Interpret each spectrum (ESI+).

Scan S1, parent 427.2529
pico 103.039 intens. 71 C4H7O3+
pico 117.090 intens. 74 C6H13O2+
pico 118.094 intens. 13
pico 131.068 intens. 10
pico 132.072 intens. 10
pico 133.085 intens. 18 C6H13O3+
pico 147.064 intens. 8 C6H11O4+
pico 147.101 intens. 10 C7H15O3+
pico 161.081 intens. 9 C7H13O4+
pico 175.131 intens. 39
pico 176.136 intens. 10
pico 191.091 intens. 14 C8H15O5+
pico 191.126 intens. 11 C9H19O4+
pico 207.123 intens. 38 C9H19O5+
pico 235.117 intens. 39 C10H19O6+
pico 236.119 intens. 10
pico 253.128 intens. 100 C10H21O7+
pico 293.160 intens. 11 C13H25O7+
pico 311.169 intens. 59 C13H27O8+
pico 369.211 intens. 27 C16H33O9+ (C3H6O lost)
pico 410.260 intens. 9
pico 427.253 intens. 49 precursor
Result: C19H39O10+; most likely C19H38O10 as [M+H]+. No structure assigned. Estimated probability 0.96. RT 3.2 min.

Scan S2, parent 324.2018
pico 89.059 intens. 3
pico 99.081 intens. 26 C6H11O+
pico 103.039 intens. 48 C4H7O3+
pico 103.075 intens. 3
pico 117.092 intens. 4
pico 131.071 intens. 4
pico 133.086 intens. 6 C6H13O3+
pico 143.070 intens. 7 C7H11O3+
pico 143.108 intens. 9 C8H15O2+
pico 147.067 intens. 5
pico 163.096 intens. 23 C7H15O4+
pico 191.091 intens. 34 C8H15O5+
pico 192.093 intens. 4
pico 209.102 intens. 60 C8H17O6+
pico 210.104 intens. 3
pico 249.134 intens. 31 C11H21O6+ (C3H9NO lost)
pico 250.135 intens. 6
pico 307.175 intens. 100 C14H27O7+ (NH3 lost)
pico 308.179 intens. 18
pico 309.188 intens. 7
pico 309.226 intens. 7
pico 324.202 intens. 35 precursor
Result: C14H30NO7+; most likely C14H26O7 as [M+NH4]+. No structure assigned. Estimated probability 0.98. RT 3.3 min.
Ranked candidates for C14H26O7 [M+NH4]+: C=CCOCC(C)OCCOCCOCCOCC(=O)O (in silico) 0.14; none of these 0.86

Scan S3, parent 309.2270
pico 87.042 intens. 3
pico 99.080 intens. 16 C6H11O+
pico 100.084 intens. 2
pico 101.061 intens. 3
pico 103.039 intens. 12 C4H7O3+
pico 117.055 intens. 3
pico 117.091 intens. 100 C6H13O2+
pico 118.094 intens. 8
pico 135.101 intens. 5 C6H15O3+
pico 147.065 intens. 3
pico 157.122 intens. 4
pico 163.096 intens. 4 C7H15O4+
pico 175.133 intens. 45
pico 176.136 intens. 5
pico 191.089 intens. 5
pico 193.144 intens. 13 C9H21O4+
pico 209.106 intens. 8
pico 233.175 intens. 15 C12H25O4+ (C3H8O2 lost)
pico 251.184 intens. 8 C12H27O5+ (C3H6O lost)
pico 293.200 intens. 3
pico 307.177 intens. 3
pico 309.228 intens. 67 precursor
Result: C15H33O6+; most likely C15H32O6 as [M+H]+. No structure assigned. Likely class: Organooxygen compounds. Estimated probability 0.94. RT 3.3 min.
Ranked candidates for C15H32O6 [M+H]+: PPG (5), CC(O)COC(C)COC(C)COC(C)COC(C)CO 0.19; OCCCOCCCOCCCOCCCOCCCO 0.10; CC(O)COCC(C)OC(C)COCC(C)OC(C)CO 0.08; CC(O)COC(C)COCC(C)OCC(C)OCC(C)O 0.05; CC(O)COCC(C)OCC(C)OCC(C)OCC(C)O (in silico) 0.03; none of these 0.55

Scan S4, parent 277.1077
pico 121.029 intens. 100 C7H5O2+
pico 121.064 intens. 9 C8H9O+
pico 122.031 intens. 4
pico 123.045 intens. 17 C7H7O2+
pico 135.084 intens. 4
pico 161.104 intens. 5
pico 171.081 intens. 13 C12H11O+
pico 173.095 intens. 4 C12H13O+
pico 174.091 intens. 6
pico 175.072 intens. 6
pico 183.067 intens. 19
pico 189.090 intens. 33 C12H13O2+ (C3H4O3 lost)
pico 213.091 intens. 9 C14H13O2+ (CH2O2 + H2O lost)
pico 215.105 intens. 5 C14H15O2+ (CH2O3 lost)
pico 217.085 intens. 72 C13H13O3+ (C2H4O2 lost)
pico 218.086 intens. 7
pico 231.102 intens. 54 C14H15O3+ (CH2O2 lost)
pico 232.107 intens. 10
pico 259.097 intens. 90 C15H15O4+ (H2O lost)
pico 260.099 intens. 8
pico 260.161 intens. 6
pico 277.109 intens. 70 precursor
Result: C15H17O5+; most likely C15H16O5 as [M+H]+. No structure assigned. Estimated probability 0.88. RT 3.4 min.

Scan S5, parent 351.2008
pico 89.060 intens. 6 C4H9O2+
pico 99.080 intens. 50 C6H11O+
pico 103.038 intens. 100 C4H7O3+
pico 103.075 intens. 8 C5H11O2+
pico 121.048 intens. 7
pico 131.070 intens. 14 C6H11O3+
pico 131.104 intens. 6
pico 133.088 intens. 21
pico 143.069 intens. 44 C7H11O3+
pico 143.107 intens. 20 C8H15O2+
pico 147.065 intens. 32 C6H11O4+
pico 161.114 intens. 8
pico 173.117 intens. 6 C9H17O3+
pico 177.111 intens. 11 C8H17O4+
pico 191.125 intens. 7
pico 207.123 intens. 36 C9H19O5+
pico 235.118 intens. 55 C10H19O6+
pico 236.119 intens. 7
pico 253.129 intens. 75 C10H21O7+ (C6H10O lost)
pico 293.158 intens. 30 C13H25O7+ (C3H6O lost)
pico 294.157 intens. 6
pico 351.203 intens. 22 precursor
Result: The ion is C16H31O8+. This ion alone may not settle the call. Estimated probability 0.91. RT 3.5 min.

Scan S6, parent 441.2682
pico 87.042 intens. 14
pico 89.059 intens. 17 C4H9O2+
pico 103.039 intens. 88 C4H7O3+
pico 103.075 intens. 16 C5H11O2+
pico 117.054 intens. 12 C5H9O3+
pico 117.090 intens. 100 C6H13O2+
pico 131.071 intens. 17 C6H11O3+
pico 133.086 intens. 31 C6H13O3+
pico 135.102 intens. 7 C6H15O3+
pico 147.067 intens. 10
pico 147.103 intens. 11
pico 163.097 intens. 18 C7H15O4+
pico 175.132 intens. 65
pico 177.115 intens. 12
pico 191.092 intens. 23 C8H15O5+
pico 209.105 intens. 16
pico 221.138 intens. 7 C10H21O5+
pico 233.175 intens. 25 C12H25O4+
pico 249.132 intens. 11 C11H21O6+
pico 267.144 intens. 28 C11H23O7+
pico 427.293 intens. 10
pico 441.266 intens. 23 precursor
Result: C20H41O10+; most likely C20H40O10 as [M+H]+. No structure assigned. Estimated probability 0.97. RT 3.5 min.

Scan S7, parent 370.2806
pico 101.060 intens. 3
pico 102.055 intens. 3
pico 103.076 intens. 7 C5H11O2+
pico 104.079 intens. 2
pico 117.092 intens. 19 C6H13O2+
pico 133.090 intens. 2
pico 147.066 intens. 3
pico 161.118 intens. 6 C8H17O3+
pico 175.132 intens. 11
pico 219.160 intens. 3
pico 233.174 intens. 4
pico 237.174 intens. 8
pico 253.129 intens. 2
pico 295.213 intens. 2
pico 309.223 intens. 2
pico 351.201 intens. 2
pico 353.253 intens. 100 C18H33N4O3+ (NH3 lost)
pico 354.258 intens. 16
pico 355.257 intens. 2
pico 368.178 intens. 2
pico 368.226 intens. 5
pico 370.282 intens. 7 precursor
Result: Ion C18H36N5O3+; neutral C18H35N5O3, RDBE 4; structure open. RT 3.5 min.

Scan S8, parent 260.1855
pico 100.039 intens. 41 C4H6NO2+
pico 101.024 intens. 13 C4H5O3+
pico 109.032 intens. 7
pico 118.050 intens. 98 C4H8NO3+
pico 119.056 intens. 9
pico 125.059 intens. 4 C7H9O2+
pico 125.131 intens. 14 C9H17+
pico 183.103 intens. 7 C10H15O3+ (C3H11NO lost)
pico 191.144 intens. 5
pico 204.153 intens. 4
pico 207.141 intens. 5
pico 209.151 intens. 5
pico 219.104 intens. 5
pico 225.072 intens. 4
pico 225.151 intens. 9
pico 241.113 intens. 5
pico 242.175 intens. 87 C13H24NO3+ (H2O lost)
pico 243.062 intens. 4
pico 243.121 intens. 7
pico 243.182 intens. 13
pico 244.101 intens. 5
pico 260.185 intens. 100 precursor
Result: The ion is C13H26NO4+. Estimated probability 0.97. RT 3.6 min.

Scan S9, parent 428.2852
pico 103.040 intens. 8 C4H7O3+
pico 117.055 intens. 9 C5H9O3+
pico 117.091 intens. 31 C6H13O2+
pico 131.069 intens. 4 C6H11O3+
pico 135.102 intens. 3
pico 161.081 intens. 5 C7H13O4+
pico 175.098 intens. 3
pico 175.133 intens. 42
pico 176.135 intens. 2
pico 179.092 intens. 3
pico 219.123 intens. 7 C10H19O5+
pico 233.175 intens. 17 C12H25O4+
pico 234.179 intens. 3
pico 237.133 intens. 9 C10H21O6+
pico 277.165 intens. 2
pico 291.217 intens. 2
pico 295.175 intens. 4 C13H27O7+
pico 353.218 intens. 3
pico 411.259 intens. 100 C19H39O9+ (NH3 lost)
pico 412.262 intens. 20
pico 413.264 intens. 3
pico 428.286 intens. 31
Result: C19H42NO9+; most likely C19H38O9 as [M+NH4]+. No structure assigned. Estimated probability 0.94. RT 3.7 min.

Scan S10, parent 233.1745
pico 75.045 intens. 5 C3H7O2+
pico 83.088 intens. 4
pico 87.079 intens. 5 C5H11O+
pico 97.064 intens. 8 C6H9O+
pico 99.003 intens. 4
pico 99.080 intens. 100 C6H11O+
pico 100.084 intens. 9
pico 101.096 intens. 17 C6H13O+
pico 115.075 intens. 18 C6H11O2+
pico 115.101 intens. 7
pico 117.090 intens. 30 C6H13O2+
pico 152.059 intens. 3
pico 153.073 intens. 8
pico 157.122 intens. 82 C9H17O2+ (C3H8O2 lost)
pico 157.155 intens. 5
pico 158.129 intens. 15
pico 161.109 intens. 4
pico 175.133 intens. 3
pico 179.113 intens. 4
pico 217.105 intens. 18
pico 217.145 intens. 3
pico 233.177 intens. 43 precursor
Result: The ion is C12H25O4+. Estimated probability 0.99. May be an in-source fragment of S9. RT 3.7 min.

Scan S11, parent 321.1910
pico 81.069 intens. 9 C6H9+
pico 99.080 intens. 84 C6H11O+
pico 101.097 intens. 10 C6H13O+
pico 103.039 intens. 78 C4H7O3+
pico 103.074 intens. 8
pico 115.073 intens. 23
pico 117.091 intens. 10 C6H13O2+
pico 131.068 intens. 11
pico 147.062 intens. 24
pico 147.086 intens. 8
pico 157.122 intens. 100 C9H17O2+
pico 158.125 intens. 18
pico 165.073 intens. 23
pico 205.111 intens. 27
pico 223.119 intens. 26 C9H19O6+ (C6H10O lost)
pico 224.120 intens. 14
pico 225.153 intens. 8
pico 263.151 intens. 10 C12H23O6+ (C3H6O lost)
pico 277.179 intens. 13
pico 285.111 intens. 8
pico 287.210 intens. 8
pico 321.189 intens. 17 precursor
Result: The ion is C15H29O7+. This ion alone may not settle the call. Estimated probability 0.92. RT 3.7 min.

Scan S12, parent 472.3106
pico 103.039 intens. 16 C4H7O3+
pico 117.055 intens. 8 C5H9O3+
pico 117.091 intens. 52 C6H13O2+
pico 118.094 intens. 5
pico 119.072 intens. 5
pico 133.086 intens. 5 C6H13O3+
pico 147.066 intens. 8 C6H11O4+
pico 175.134 intens. 43
pico 176.138 intens. 5
pico 205.106 intens. 7 C9H17O5+
pico 223.120 intens. 10
pico 233.175 intens. 34 C12H25O4+
pico 263.148 intens. 8
pico 281.160 intens. 16 C12H25O7+
pico 291.217 intens. 5 C15H31O5+
pico 339.203 intens. 8 C15H31O8+
pico 397.241 intens. 7 C18H37O9+ (C3H9NO lost)
pico 455.286 intens. 100 C21H43O10+ (NH3 lost)
pico 456.289 intens. 24
pico 457.292 intens. 7
pico 470.293 intens. 5
pico 472.312 intens. 87 precursor
Result: C21H46NO10+; most likely C21H42O10 as [M+NH4]+. No structure assigned. Estimated probability 0.96. RT 3.8 min.

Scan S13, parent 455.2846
pico 103.040 intens. 16 C4H7O3+
pico 115.074 intens. 5 C6H11O2+
pico 117.054 intens. 8 C5H9O3+
pico 117.091 intens. 100 C6H13O2+
pico 118.096 intens. 6
pico 119.073 intens. 4
pico 135.102 intens. 5 C6H15O3+
pico 147.065 intens. 5 C6H11O4+
pico 165.076 intens. 8 C6H13O5+
pico 175.095 intens. 8 C8H15O4+
pico 175.133 intens. 84
pico 176.135 intens. 9
pico 205.107 intens. 12 C9H17O5+
pico 223.115 intens. 14
pico 233.176 intens. 26 C12H25O4+
pico 234.181 intens. 7
pico 263.145 intens. 8
pico 281.161 intens. 17 C12H25O7+
pico 291.216 intens. 6 C15H31O5+
pico 339.201 intens. 6 C15H31O8+
pico 441.304 intens. 12
pico 455.283 intens. 26 precursor
Result: C21H43O10+; most likely C21H42O10 as [M+H]+. No structure assigned. Estimated probability 0.96. RT 3.8 min.

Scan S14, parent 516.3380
pico 103.039 intens. 11 C4H7O3+
pico 115.075 intens. 4 C6H11O2+
pico 117.091 intens. 43 C6H13O2+
pico 131.069 intens. 5 C6H11O3+
pico 147.065 intens. 3 C6H11O4+
pico 163.095 intens. 5 C7H15O4+
pico 175.133 intens. 36
pico 176.138 intens. 4
pico 191.092 intens. 7 C8H15O5+
pico 209.100 intens. 9
pico 233.174 intens. 25 C12H25O4+
pico 249.135 intens. 4 C11H21O6+
pico 267.146 intens. 11
pico 291.216 intens. 6 C15H31O5+
pico 325.184 intens. 17 C14H29O8+
pico 383.224 intens. 5
pico 441.265 intens. 5
pico 499.312 intens. 63 C23H47O11+ (NH3 lost)
pico 500.314 intens. 16
pico 501.316 intens. 4
pico 514.317 intens. 4
pico 516.337 intens. 100 precursor
Result: C23H50NO11+; most likely C23H46O11 as [M+NH4]+. No structure assigned. Estimated probability 0.96. RT 3.9 min.

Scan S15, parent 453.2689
pico 89.060 intens. 10 C4H9O2+
pico 99.080 intens. 43 C6H11O+
pico 103.039 intens. 71 C4H7O3+
pico 103.075 intens. 10 C5H11O2+
pico 117.091 intens. 44 C6H13O2+
pico 147.065 intens. 10 C6H11O4+
pico 147.103 intens. 10
pico 157.122 intens. 100 C9H17O2+
pico 158.124 intens. 10
pico 175.134 intens. 20
pico 177.113 intens. 14 C8H17O4+
pico 191.089 intens. 22
pico 207.122 intens. 11 C9H19O5+
pico 233.173 intens. 15 C12H25O4+
pico 235.117 intens. 21 C10H19O6+
pico 279.141 intens. 17
pico 297.154 intens. 53 C12H25O8+
pico 298.153 intens. 10
pico 337.184 intens. 15 C15H29O8+
pico 355.196 intens. 18 C15H31O9+ (C6H10O lost)
pico 395.229 intens. 11 C18H35O9+ (C3H6O lost)
pico 453.269 intens. 26 precursor
Result: The ion is C21H41O10+. Estimated probability 0.97. RT 4.0 min.

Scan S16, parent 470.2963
pico 99.080 intens. 10 C6H11O+
pico 103.038 intens. 14 C4H7O3+
pico 117.055 intens. 5 C5H9O3+
pico 117.092 intens. 11 C6H13O2+
pico 131.070 intens. 4 C6H11O3+
pico 147.064 intens. 4 C6H11O4+
pico 157.122 intens. 26 C9H17O2+
pico 175.098 intens. 3 C11H13NO+•
pico 175.132 intens. 8
pico 191.094 intens. 9 C11H13NO2+•
pico 233.178 intens. 5 C15H23NO+•
pico 235.118 intens. 4 C10H19O6+
pico 279.143 intens. 8 C12H23O7+
pico 297.155 intens. 19 C12H25O8+
pico 298.157 intens. 3
pico 337.185 intens. 7 C15H29O8+
pico 355.197 intens. 8 C15H31O9+
pico 395.225 intens. 3 C18H35O9+ (C3H9NO lost)
pico 453.270 intens. 19 C21H41O10+ (NH3 lost)
pico 454.277 intens. 8
pico 455.320 intens. 9
pico 470.297 intens. 100 precursor
Result: The ion is C21H44NO10+. Estimated probability 0.94. RT 4.0 min.

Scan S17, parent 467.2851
pico 99.081 intens. 28 C6H11O+
pico 101.097 intens. 4
pico 103.039 intens. 23 C4H7O3+
pico 103.074 intens. 5 C5H11O2+
pico 115.076 intens. 13 C6H11O2+
pico 117.091 intens. 17 C6H13O2+
pico 131.073 intens. 7
pico 133.088 intens. 5
pico 147.064 intens. 10 C6H11O4+
pico 157.123 intens. 100 C9H17O2+
pico 158.126 intens. 9
pico 161.120 intens. 4
pico 175.135 intens. 12
pico 207.125 intens. 7
pico 215.164 intens. 8 C12H23O3+
pico 233.176 intens. 7 C12H25O4+
pico 235.119 intens. 18 C10H19O6+
pico 236.122 intens. 4
pico 253.126 intens. 14 C10H21O7+
pico 293.160 intens. 8 C13H25O7+
pico 311.170 intens. 18 C13H27O8+
pico 467.279 intens. 7
Result: C22H43O10+; most likely C22H42O10 as [M+H]+. No structure assigned. Estimated probability 0.95. RT 4.3 min.

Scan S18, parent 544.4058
pico 103.038 intens. 3 C4H7O3+
pico 103.076 intens. 5 C5H11O2+
pico 117.091 intens. 30 C6H13O2+
pico 131.071 intens. 8 C6H11O3+
pico 133.086 intens. 3
pico 161.117 intens. 4 C8H17O3+
pico 175.133 intens. 27
pico 219.160 intens. 5 C11H23O4+
pico 221.143 intens. 3
pico 233.175 intens. 16 C12H25O4+
pico 291.217 intens. 6 C15H31O5+
pico 295.107 intens. 3
pico 295.216 intens. 3
pico 349.254 intens. 3
pico 353.253 intens. 4 C17H37O7+
pico 527.378 intens. 73 C26H55O10+ (NH3 lost)
pico 528.383 intens. 27
pico 529.387 intens. 3
pico 541.297 intens. 12
pico 542.299 intens. 10
pico 542.353 intens. 5
pico 544.405 intens. 100 precursor
Result: The ion is C26H58NO10+. This ion alone may not settle the call. Estimated probability 0.93. RT 4.6 min.

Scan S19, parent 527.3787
pico 99.082 intens. 7
pico 101.097 intens. 7 C6H13O+
pico 103.075 intens. 9 C5H11O2+
pico 115.076 intens. 10 C6H11O2+
pico 117.054 intens. 8 C5H9O3+
pico 117.091 intens. 100 C6H13O2+
pico 131.068 intens. 13
pico 133.085 intens. 16 C6H13O3+
pico 157.122 intens. 25 C9H17O2+
pico 161.117 intens. 15 C8H17O3+
pico 175.133 intens. 72
pico 176.137 intens. 8
pico 177.112 intens. 10 C8H17O4+
pico 215.165 intens. 8 C12H23O3+
pico 219.163 intens. 18
pico 233.176 intens. 29 C12H25O4+
pico 234.177 intens. 13
pico 239.149 intens. 8 C10H23O6+
pico 277.205 intens. 7
pico 291.217 intens. 9 C15H31O5+
pico 511.346 intens. 18 C25H51O10+ (CH4 lost)
pico 527.379 intens. 61 precursor
Result: C26H55O10+; most likely C26H54O10 as [M+H]+. No structure assigned. Likely class: Organooxygen compounds. Estimated probability 0.95. RT 4.6 min.

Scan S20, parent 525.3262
pico 99.080 intens. 40 C6H11O+
pico 103.038 intens. 22 C4H7O3+
pico 115.074 intens. 17 C6H11O2+
pico 117.091 intens. 12 C6H13O2+
pico 131.070 intens. 6 C6H11O3+
pico 133.086 intens. 14 C6H13O3+
pico 147.065 intens. 6 C6H11O4+
pico 157.122 intens. 100 C9H17O2+
pico 158.127 intens. 13
pico 175.133 intens. 12
pico 177.112 intens. 7 C8H17O4+
pico 207.122 intens. 6 C9H19O5+
pico 215.165 intens. 33 C12H23O3+
pico 216.168 intens. 7
pico 233.174 intens. 7 C12H25O4+
pico 235.117 intens. 13 C10H19O6+
pico 253.127 intens. 9 C10H21O7+
pico 269.130 intens. 5
pico 295.104 intens. 7 C11H19O9+
pico 311.167 intens. 9
pico 371.125 intens. 6
pico 522.311 intens. 7
Result: C25H49O11+; most likely C25H48O11 as [M+H]+. No structure assigned. Estimated probability 0.95. RT 4.7 min.

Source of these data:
Instrument: maXis
This injection: run type: blank
Data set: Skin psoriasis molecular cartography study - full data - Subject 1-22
